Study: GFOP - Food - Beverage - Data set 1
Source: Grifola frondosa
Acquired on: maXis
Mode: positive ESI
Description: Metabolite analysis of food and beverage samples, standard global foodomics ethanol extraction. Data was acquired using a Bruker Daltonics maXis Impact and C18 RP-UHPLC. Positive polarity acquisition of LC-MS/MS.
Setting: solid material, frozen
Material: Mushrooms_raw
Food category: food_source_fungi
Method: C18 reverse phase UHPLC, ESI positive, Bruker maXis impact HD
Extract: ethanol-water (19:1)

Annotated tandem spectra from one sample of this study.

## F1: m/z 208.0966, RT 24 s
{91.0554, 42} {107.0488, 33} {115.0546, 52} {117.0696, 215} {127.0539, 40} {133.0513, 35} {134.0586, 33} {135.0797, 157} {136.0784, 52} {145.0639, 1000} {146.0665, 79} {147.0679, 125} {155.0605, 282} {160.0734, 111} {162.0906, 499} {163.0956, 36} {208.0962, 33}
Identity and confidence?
C11H14NO3+; most likely C11H13NO3 as [M+H]+. No structure assigned. (p = 0.97).
Peak assignments: 208.0962: precursor | 162.0906: C10H12NO+ loss of CH2O2 | 145.0639: C10H9O+ loss of CH5NO2 | 135.0797: C9H11O+ loss of C2H3NO2 | 127.0539: C10H7+ loss of CH7NO3 | 117.0696: C9H9+ loss of C2H5NO3 | 115.0546: C9H7+ loss of C2H7NO3

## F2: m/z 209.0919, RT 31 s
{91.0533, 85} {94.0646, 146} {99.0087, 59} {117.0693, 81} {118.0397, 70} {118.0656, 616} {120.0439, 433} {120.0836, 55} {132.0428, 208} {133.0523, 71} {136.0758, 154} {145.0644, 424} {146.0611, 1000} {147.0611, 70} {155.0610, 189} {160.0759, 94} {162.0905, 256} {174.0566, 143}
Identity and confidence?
[M+H]+ of C10H12N2O3. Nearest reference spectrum Kynurenine, Nc1ccccc1C(=O)CC(N)C(=O)O; the fit is partial, so an isomer is as likely. Class: Organic oxygen compounds / Organooxygen compounds.
Peak assignments: 136.0758: C8H10NO+ loss of C2H3NO2 | 120.0439: C7H6NO+ loss of C3H7NO2 | 118.0656: C8H8N+ loss of C2H5NO3 | 94.0646: C6H8N+ loss of C4H5NO3 | 91.0533: C7H7+ loss of C3H6N2O3

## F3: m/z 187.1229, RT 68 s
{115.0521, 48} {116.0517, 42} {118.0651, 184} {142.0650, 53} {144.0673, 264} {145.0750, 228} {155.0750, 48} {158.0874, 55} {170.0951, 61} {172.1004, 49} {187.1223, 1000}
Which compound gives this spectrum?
C12H15N2+; most likely C12H14N2 as [M+H]+. No structure assigned. (p = 0.80).
Peak assignments: 187.1223: precursor | 172.1004: C11H12N2+• | 145.0750: C9H9N2+ loss of C3H6 | 144.0673: C9H8N2+• | 142.0650: C10H8N+ loss of C2H7N | 118.0651: C8H8N+ loss of C4H7N

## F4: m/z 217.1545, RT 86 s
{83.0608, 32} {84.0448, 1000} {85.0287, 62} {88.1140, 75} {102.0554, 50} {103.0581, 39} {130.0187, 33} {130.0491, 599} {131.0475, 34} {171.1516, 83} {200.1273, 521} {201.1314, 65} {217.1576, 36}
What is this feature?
C10H21N2O3+; most likely C10H20N2O3 as [M+H]+. No structure assigned. Class: Carboxylic acids and derivatives. (p = 0.92).
Chance of each structure for C10H20N2O3 [M+H]+: 2-amino-5-oxo-5-(pentylamino)pentanoic acid, CCCCCNC(=O)CCC(N)C(=O)O, p=0.17 | CC(C)CCNC(=O)CCC(N)C(=O)O (in silico), p=0.08 | 2-amino-5-(2-methylbutylamino)-5-oxopentanoic acid, CCC(C)CNC(=O)CCC(N)C(=O)O (in silico), p=0.05 | none of these, p=0.70
Peak assignments: 200.1273: C10H18NO3+ loss of NH3 | 130.0491: C5H8NO3+ loss of C5H13N | 102.0554: C4H8NO2+ loss of C6H13NO | 85.0287: C4H5O2+ loss of C6H16N2O | 84.0448: C4H6NO+ loss of C6H15NO2

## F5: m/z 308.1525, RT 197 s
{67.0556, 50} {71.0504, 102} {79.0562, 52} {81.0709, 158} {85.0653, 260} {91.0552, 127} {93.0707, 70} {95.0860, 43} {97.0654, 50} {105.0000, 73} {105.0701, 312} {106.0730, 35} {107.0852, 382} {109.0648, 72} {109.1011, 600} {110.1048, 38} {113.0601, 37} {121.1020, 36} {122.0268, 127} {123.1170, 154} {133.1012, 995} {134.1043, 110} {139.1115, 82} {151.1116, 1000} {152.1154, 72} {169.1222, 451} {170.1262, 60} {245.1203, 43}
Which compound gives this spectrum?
C13H26NO5S+; most likely C13H25NO5S as [M+H]+. No structure assigned. Class: Carboxylic acids and derivatives. (p = 0.91).
Chance of each structure for C13H25NO5S [M+H]+: NC(CSC(CCCCCCCO)CC(=O)O)C(=O)O (in silico), p=0.10 | none of these, p=0.90
Peak assignments: 245.1203: C12H21O3S+ loss of CH5NO2 | 169.1222: C10H17O2+ loss of C3H9NO3S | 151.1116: C10H15O+ loss of C3H11NO4S | 139.1115: C9H15O+ loss of C4H11NO4S | 133.1012: C10H13+ loss of C3H13NO5S | 123.1170: C9H15+ loss of C4H11NO5S | 122.0268: C3H8NO2S+ loss of C10H18O3 | 109.1011: C8H13+ loss of C5H13NO5S | 109.0648: C7H9O+ loss of C6H17NO4S | 107.0852: C8H11+ | 105.0701: C8H9+ | 105.0000: C3H5O2S+ | 97.0654: C6H9O+ | 95.0860: C7H11+ | 93.0707: C7H9+ | 91.0552: C7H7+ | 85.0653: C5H9O+ | 81.0709: C6H9+

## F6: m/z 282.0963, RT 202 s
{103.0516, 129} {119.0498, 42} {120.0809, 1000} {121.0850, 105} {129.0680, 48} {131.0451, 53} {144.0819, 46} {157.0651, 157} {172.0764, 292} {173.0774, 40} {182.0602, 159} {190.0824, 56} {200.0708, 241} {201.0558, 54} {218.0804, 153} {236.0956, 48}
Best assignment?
C13H16NO6+; most likely C13H15NO6 as [M+H]+. No structure assigned. Class: Carboxylic acids and derivatives. (p = 1.00).
Chance of each structure for C13H15NO6 [M+H]+: O=C(O)CC(O)C(=O)NC(Cc1ccccc1)C(=O)O (in silico), p=0.13 | O=C(CC(O)C(=O)O)NC(Cc1ccccc1)C(=O)O (in silico), p=0.07 | none of these, p=0.80
Peak assignments: 218.0804: C12H12NO3+ loss of CH2O2 + H2O | 201.0558: C12H9O3+ loss of CH7NO3 | 200.0708: C12H10NO2+ loss of CH6O4 | 182.0602: C12H8NO+ loss of CH8O5 | 172.0764: C11H10NO+ loss of C2H6O5 | 157.0651: C11H9O+ loss of C2H7NO5 | 120.0809: C8H10N+ loss of C5H6O6 | 119.0498: C8H7O+ loss of C5H9NO5

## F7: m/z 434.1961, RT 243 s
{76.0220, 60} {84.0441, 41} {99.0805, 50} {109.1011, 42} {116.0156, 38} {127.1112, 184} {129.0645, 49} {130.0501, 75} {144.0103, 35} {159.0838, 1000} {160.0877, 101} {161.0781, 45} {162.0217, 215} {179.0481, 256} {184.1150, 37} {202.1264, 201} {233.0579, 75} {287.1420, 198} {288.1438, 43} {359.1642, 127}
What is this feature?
C18H32N3O7S+; most likely C18H31N3O7S as [M+H]+. No structure assigned. Class: Carboxylic acids and derivatives. (p = 0.97).
Chance of each structure for C18H31N3O7S [M+H]+: CCCCCC(=O)CCSCC(NC(=O)CCC(N)C(=O)O)C(=O)NCC(=O)O (in silico), p=0.21 | none of these, p=0.79
Peak assignments: 359.1642: C16H27N2O5S+ loss of C2H5NO2 | 287.1420: C13H23N2O3S+ loss of C5H9NO4 | 233.0579: C8H13N2O4S+ | 202.1264: C10H20NOS+ | 162.0217: C5H8NO3S+ | 159.0838: C8H15OS+ | 130.0501: C5H8NO3+ | 127.1112: C8H15O+ | 109.1011: C8H13+ | 99.0805: C6H11O+ | 84.0441: C4H6NO+ | 76.0220: C2H6NS+

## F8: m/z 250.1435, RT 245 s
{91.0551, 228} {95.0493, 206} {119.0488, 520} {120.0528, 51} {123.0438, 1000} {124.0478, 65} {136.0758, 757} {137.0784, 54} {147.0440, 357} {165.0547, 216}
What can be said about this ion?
Ion formula C14H20NO3+; adduct and structure open. Class: Carboxylic acids and derivatives. (p = 0.98).
Peak assignments: 165.0547: C9H9O3+ loss of C5H11N | 147.0440: C9H7O2+ loss of C5H13NO | 136.0758: C8H10NO+ loss of C6H10O2 | 123.0438: C7H7O2+ loss of C7H13NO | 119.0488: C8H7O+ loss of C6H13NO2 | 95.0493: C6H7O+ loss of C8H13NO2 | 91.0551: C7H7+ loss of C7H13NO3

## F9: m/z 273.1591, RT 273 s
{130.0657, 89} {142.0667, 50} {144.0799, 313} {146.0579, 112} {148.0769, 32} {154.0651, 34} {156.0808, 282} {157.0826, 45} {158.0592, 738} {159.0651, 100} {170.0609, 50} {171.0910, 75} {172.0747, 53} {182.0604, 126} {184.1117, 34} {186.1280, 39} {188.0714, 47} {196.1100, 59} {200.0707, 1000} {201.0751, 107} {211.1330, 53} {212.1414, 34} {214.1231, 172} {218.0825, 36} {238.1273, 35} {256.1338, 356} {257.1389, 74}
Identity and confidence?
C16H21N2O2+; most likely C16H20N2O2 as [M+H]+. No structure assigned. Class: Indoles and derivatives. (p = 0.97).
Chance of each structure for C16H20N2O2 [M+H]+: 7-(3-methylbut-2-enyl)-tryptophan, CC(C)=CCc1cccc2c(CC(N)C(=O)O)c[nH]c12, p=0.15 | CC(C)=CCc1cccc2[nH]cc(CC(N)C(=O)O)c12, p=0.15 | none of these, p=0.70
Peak assignments: 256.1338: C16H18NO2+ loss of NH3 | 214.1231: C14H16NO+ loss of C2H5NO | 200.0707: C12H10NO2+ loss of C4H11N | 188.0714: C11H10NO2+ loss of C5H11N | 172.0747: C11H10NO+ loss of C5H11NO | 171.0910: C11H11N2+ loss of C5H10O2 | 170.0609: C11H8NO+ loss of C5H13NO | 158.0592: C10H8NO+ loss of C6H13NO | 156.0808: C11H10N+ loss of C5H11NO2 | 144.0799: C10H10N+ loss of C6H11NO2 | 130.0657: C9H8N+ loss of C7H13NO2

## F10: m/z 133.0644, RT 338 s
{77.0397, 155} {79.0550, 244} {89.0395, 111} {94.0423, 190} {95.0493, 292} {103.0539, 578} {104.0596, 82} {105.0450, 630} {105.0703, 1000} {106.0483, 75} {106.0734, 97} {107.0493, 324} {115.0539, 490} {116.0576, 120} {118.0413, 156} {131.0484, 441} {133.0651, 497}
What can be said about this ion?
Ion formula C9H9O+; adduct and structure open. (p = 0.99).
Peak assignments: 133.0651: precursor | 118.0413: C8H6O+• | 115.0539: C9H7+ loss of H2O | 107.0493: C7H7O+ loss of C2H2 | 105.0703: C8H9+ loss of CO | 103.0539: C8H7+ loss of CH2O | 95.0493: C6H7O+ loss of C3H2 | 94.0423: C6H6O+• | 89.0395: C7H5+ loss of C2H4O | 79.0550: C6H7+ loss of C3H2O

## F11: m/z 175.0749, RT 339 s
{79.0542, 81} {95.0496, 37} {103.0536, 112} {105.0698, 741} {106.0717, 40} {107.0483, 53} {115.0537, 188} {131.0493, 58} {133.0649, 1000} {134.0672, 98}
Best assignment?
Ion formula C11H11O2+; adduct and structure open. (p = 1.00).
Peak assignments: 133.0649: C9H9O+ loss of C2H2O | 131.0493: C9H7O+ loss of C2H4O | 115.0537: C9H7+ loss of C2H4O2 | 107.0483: C7H7O+ loss of C4H4O | 105.0698: C8H9+ loss of C3H2O2 | 103.0536: C8H7+ loss of C3H4O2 | 79.0542: C6H7+ loss of C5H4O2

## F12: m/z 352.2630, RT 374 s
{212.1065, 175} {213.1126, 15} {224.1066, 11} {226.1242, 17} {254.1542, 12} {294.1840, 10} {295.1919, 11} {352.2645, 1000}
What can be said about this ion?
Best ion formula, uncertain: C24H34NO+. (p = 0.80).
Chance of each structure for C24H33NO [M+H]+: 1-(4-decoxyphenyl)-N-(4-methylphenyl)methanimine, CCCCCCCCCCOc1ccc(C=Nc2ccc(C)cc2)cc1, p=0.21 | none of these, p=0.79
Peak assignments: 352.2645: precursor | 294.1840: C20H24NO+ loss of C4H10 | 254.1542: C17H20NO+ loss of C7H14 | 224.1066: C15H14NO+ loss of C9H20 | 212.1065: C14H14NO+ loss of C10H20

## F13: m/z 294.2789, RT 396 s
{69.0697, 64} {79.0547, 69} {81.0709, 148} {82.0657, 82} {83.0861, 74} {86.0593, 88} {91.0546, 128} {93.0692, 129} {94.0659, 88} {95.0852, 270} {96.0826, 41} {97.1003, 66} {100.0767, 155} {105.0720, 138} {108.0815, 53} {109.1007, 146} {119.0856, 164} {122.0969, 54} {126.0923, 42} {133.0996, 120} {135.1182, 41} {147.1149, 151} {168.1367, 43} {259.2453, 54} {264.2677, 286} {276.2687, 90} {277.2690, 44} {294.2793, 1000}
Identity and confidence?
Ion formula C19H36NO+; adduct and structure open. (p = 0.94).
Peak assignments: 294.2793: precursor | 276.2687: C19H34N+ loss of H2O | 264.2677: C18H34N+ loss of CH2O | 126.0923: C7H12NO+ loss of C12H24 | 122.0969: C8H12N+ loss of C11H24O | 119.0856: C9H11+ loss of C10H25NO | 109.1007: C8H13+ loss of C11H23NO | 108.0815: C7H10N+ loss of C12H26O | 100.0767: C5H10NO+ loss of C14H26 | 97.1003: C7H13+ loss of C12H23NO | 95.0852: C7H11+ loss of C12H25NO | 94.0659: C6H8N+ | 93.0692: C7H9+ | 91.0546: C7H7+ | 86.0593: C4H8NO+ | 83.0861: C6H11+ | 82.0657: C5H8N+ | 79.0547: C6H7+ | 69.0697: C5H9+

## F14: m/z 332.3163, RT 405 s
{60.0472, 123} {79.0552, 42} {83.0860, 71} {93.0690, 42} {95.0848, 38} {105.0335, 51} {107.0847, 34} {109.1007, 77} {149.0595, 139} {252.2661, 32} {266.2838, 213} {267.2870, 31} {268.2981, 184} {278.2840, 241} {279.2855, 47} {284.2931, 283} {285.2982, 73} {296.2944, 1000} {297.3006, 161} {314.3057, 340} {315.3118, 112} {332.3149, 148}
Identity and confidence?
C19H42NO3+; most likely C19H41NO3 as [M+H]+. No structure assigned. (p = 0.98).
Peak assignments: 332.3149: precursor | 314.3057: C19H40NO2+ loss of H2O | 296.2944: C19H38NO+ loss of 2 H2O | 284.2931: C18H38NO+ loss of CH4O2 | 278.2840: C19H36N+ loss of 3 H2O | 268.2981: C18H38N+ loss of CH2O2 + H2O | 266.2838: C18H36N+ loss of CH6O3 | 109.1007: C8H13+ | 93.0690: C7H9+ | 83.0860: C6H11+ | 79.0552: C6H7+

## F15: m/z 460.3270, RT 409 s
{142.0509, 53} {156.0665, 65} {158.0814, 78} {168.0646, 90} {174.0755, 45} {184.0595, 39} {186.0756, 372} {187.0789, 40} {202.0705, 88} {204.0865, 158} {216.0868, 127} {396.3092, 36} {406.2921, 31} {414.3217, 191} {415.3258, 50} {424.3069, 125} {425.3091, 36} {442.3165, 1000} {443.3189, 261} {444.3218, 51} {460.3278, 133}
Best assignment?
Ion formula C24H46NO7+; adduct and structure open. (p = 0.93).
Peak assignments: 460.3278: precursor | 442.3165: C24H44NO6+ loss of H2O | 424.3069: C24H42NO5+ loss of 2 H2O | 414.3217: C23H44NO5+ loss of CH2O2 | 216.0868: C9H14NO5+ | 204.0865: C8H14NO5+ | 202.0705: C8H12NO5+ | 186.0756: C8H12NO4+ | 174.0755: C7H12NO4+ | 168.0646: C8H10NO3+ | 158.0814: C7H12NO3+ | 156.0665: C7H10NO3+

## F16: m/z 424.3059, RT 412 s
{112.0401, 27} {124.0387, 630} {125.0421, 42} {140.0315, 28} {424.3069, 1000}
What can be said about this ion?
Ion formula C24H42NO5+; adduct and structure open. (p = 0.91).
Peak assignments: 424.3069: precursor | 124.0387: C6H6NO2+ | 112.0401: C5H6NO2+

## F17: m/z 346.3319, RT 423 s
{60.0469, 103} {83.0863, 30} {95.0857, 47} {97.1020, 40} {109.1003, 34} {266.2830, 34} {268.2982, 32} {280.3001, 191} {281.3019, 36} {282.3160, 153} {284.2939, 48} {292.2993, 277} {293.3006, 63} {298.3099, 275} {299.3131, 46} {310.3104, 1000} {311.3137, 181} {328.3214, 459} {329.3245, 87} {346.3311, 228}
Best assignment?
C20H44NO3+; most likely C20H43NO3 as [M+H]+. No structure assigned. (p = 0.99).
Peak assignments: 346.3311: precursor | 328.3214: C20H42NO2+ loss of H2O | 310.3104: C20H40NO+ loss of 2 H2O | 298.3099: C19H40NO+ loss of CH4O2 | 292.2993: C20H38N+ loss of 3 H2O | 284.2939: C18H38NO+ loss of C2H6O2 | 282.3160: C19H40N+ loss of CH2O2 + H2O | 280.3001: C19H38N+ loss of CH6O3 | 95.0857: C7H11+

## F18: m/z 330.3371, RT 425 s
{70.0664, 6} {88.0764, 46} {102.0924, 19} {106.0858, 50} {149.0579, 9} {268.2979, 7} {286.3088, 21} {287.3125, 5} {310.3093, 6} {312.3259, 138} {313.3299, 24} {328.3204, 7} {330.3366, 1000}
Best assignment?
Ion formula C20H44NO2+; adduct and structure open. Class: Fatty Acyls. (p = 1.00).
Peak assignments: 330.3366: precursor | 312.3259: C20H42NO+ loss of H2O | 286.3088: C18H40NO+ loss of C2H4O

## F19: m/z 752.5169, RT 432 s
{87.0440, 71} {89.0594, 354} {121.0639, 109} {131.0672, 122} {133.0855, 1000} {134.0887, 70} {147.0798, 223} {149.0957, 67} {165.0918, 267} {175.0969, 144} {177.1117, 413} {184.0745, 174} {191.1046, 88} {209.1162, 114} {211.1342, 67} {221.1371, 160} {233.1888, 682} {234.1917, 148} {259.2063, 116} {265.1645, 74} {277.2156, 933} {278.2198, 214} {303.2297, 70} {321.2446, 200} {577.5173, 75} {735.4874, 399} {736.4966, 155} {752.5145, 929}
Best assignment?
C38H74NO13+; most likely C38H70O13 as [M+NH4]+. No structure assigned. (p = 0.99).
Chance of each structure for C38H70O13 [M+NH4]+: CC(C)(C)CC(C)(C)c1ccc(OCCOCCOCCOCCOCCOCCOCCOCCOCCOCCOCCOCCO)cc1, p=0.48 | CCCCCCCCc1ccc(OCCOCCOCCOCCOCCOCCOCCOCCOCCOCCOCCOCCO)cc1, p=0.12 | none of these, p=0.40
Peak assignments: 752.5145: precursor | 735.4874: C38H71O13+ loss of NH3 | 577.5173: C37H69O4+ loss of CH5NO9 | 321.2446: C23H31N+• | 277.2156: C18H29O2+ | 265.1645: C12H25O6+ | 259.2063: C18H27O+ | 233.1888: C16H25O+ | 221.1371: C10H21O5+ | 209.1162: C12H17O3+ | 184.0745: C12H10NO+ | 177.1117: C8H17O4+ | 175.0969: C8H15O4+ | 165.0918: C10H13O2+ | 149.0957: C10H13O+ | 147.0798: C10H11O+ | 133.0855: C6H13O3+ | 121.0639: C8H9O+ | 89.0594: C4H9O2+ | 87.0440: C4H7O2+

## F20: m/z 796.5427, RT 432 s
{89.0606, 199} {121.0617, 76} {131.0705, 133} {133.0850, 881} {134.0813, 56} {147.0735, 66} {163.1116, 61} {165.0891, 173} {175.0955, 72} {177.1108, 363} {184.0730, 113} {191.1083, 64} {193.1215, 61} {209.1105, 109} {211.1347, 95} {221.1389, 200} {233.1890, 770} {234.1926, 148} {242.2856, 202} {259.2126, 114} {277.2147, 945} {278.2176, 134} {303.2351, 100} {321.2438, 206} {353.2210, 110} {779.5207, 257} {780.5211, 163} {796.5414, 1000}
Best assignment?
Ion formula C40H78NO14+; adduct and structure open. (p = 0.96).
Peak assignments: 796.5414: precursor | 353.2210: C19H31NO5+• | 321.2438: C20H33O3+ | 277.2147: C18H29O2+ | 242.2856: C16H36N+ | 233.1890: C16H25O+ | 221.1389: C10H21O5+ | 211.1347: C15H17N+• | 193.1215: C12H17O2+ | 184.0730: C9H12O4+• | 175.0955: C8H15O4+ | 163.1116: C11H15O+ | 133.0850: C6H13O3+ | 131.0705: C6H11O3+ | 89.0606: C4H9O2+

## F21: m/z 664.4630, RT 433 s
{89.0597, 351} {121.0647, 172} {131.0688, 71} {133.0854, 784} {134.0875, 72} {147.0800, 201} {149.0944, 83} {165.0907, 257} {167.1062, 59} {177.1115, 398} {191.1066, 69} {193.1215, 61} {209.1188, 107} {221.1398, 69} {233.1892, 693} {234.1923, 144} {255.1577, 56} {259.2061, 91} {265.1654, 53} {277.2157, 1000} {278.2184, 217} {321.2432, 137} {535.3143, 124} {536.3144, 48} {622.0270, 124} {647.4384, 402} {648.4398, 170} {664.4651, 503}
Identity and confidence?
C34H66NO11+; most likely C34H62O11 as [M+NH4]+. No structure assigned. (p = 0.94).
Chance of each structure for C34H62O11 [M+NH4]+: Oxtoxynol-10, CC(C)(C)CC(C)(C)c1ccc(OCCOCCOCCOCCOCCOCCOCCOCCOCCOCCO)cc1, p=0.47 | CCCCCCCCc1ccc(OCCOCCOCCOCCOCCOCCOCCOCCOCCOCCO)cc1, p=0.09 | CCCCCC(C)(C)c1ccc(OCCOCCOCCOCCOCCOCCOCCOCCOCCOCCO)cc1, p=0.03 | none of these, p=0.41
Peak assignments: 664.4651: precursor | 647.4384: C34H63O11+ loss of NH3 | 535.3143: C26H47O11+ loss of C8H19N | 321.2432: C20H33O3+ | 277.2157: C18H29O2+ | 265.1654: C12H25O6+ | 259.2061: C18H27O+ | 255.1577: C14H23O4+ | 233.1892: C16H25O+ | 209.1188: C15H15N+• | 193.1215: C12H17O2+ | 191.1066: C12H15O2+ | 177.1115: C8H17O4+ | 167.1062: C10H15O2+ | 165.0907: C10H13O2+ | 147.0800: C10H11O+ | 133.0854: C6H13O3+ | 121.0647: C8H9O+ | 89.0597: C4H9O2+

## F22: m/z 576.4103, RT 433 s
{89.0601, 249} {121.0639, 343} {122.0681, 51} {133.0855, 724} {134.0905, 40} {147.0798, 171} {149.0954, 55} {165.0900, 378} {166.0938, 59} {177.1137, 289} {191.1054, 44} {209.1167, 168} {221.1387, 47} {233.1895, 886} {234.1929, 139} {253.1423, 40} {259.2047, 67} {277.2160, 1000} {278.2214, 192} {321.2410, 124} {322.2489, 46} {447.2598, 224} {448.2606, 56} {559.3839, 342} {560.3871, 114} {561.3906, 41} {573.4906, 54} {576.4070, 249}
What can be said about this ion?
Ion formula C30H58NO9+; adduct and structure open. (p = 1.00).
Peak assignments: 576.4070: precursor | 559.3839: C30H55O9+ loss of NH3 | 447.2598: C22H39O9+ loss of C8H19N | 277.2160: C18H29O2+ | 259.2047: C18H27O+ | 253.1423: C14H21O4+ | 233.1895: C16H25O+ | 221.1387: C10H21O5+ | 209.1167: C12H17O3+ | 191.1054: C12H15O2+ | 177.1137: C11H15NO+• | 165.0900: C10H13O2+ | 149.0954: C10H13O+ | 147.0798: C10H11O+ | 133.0855: C6H13O3+ | 121.0639: C8H9O+ | 89.0601: C4H9O2+
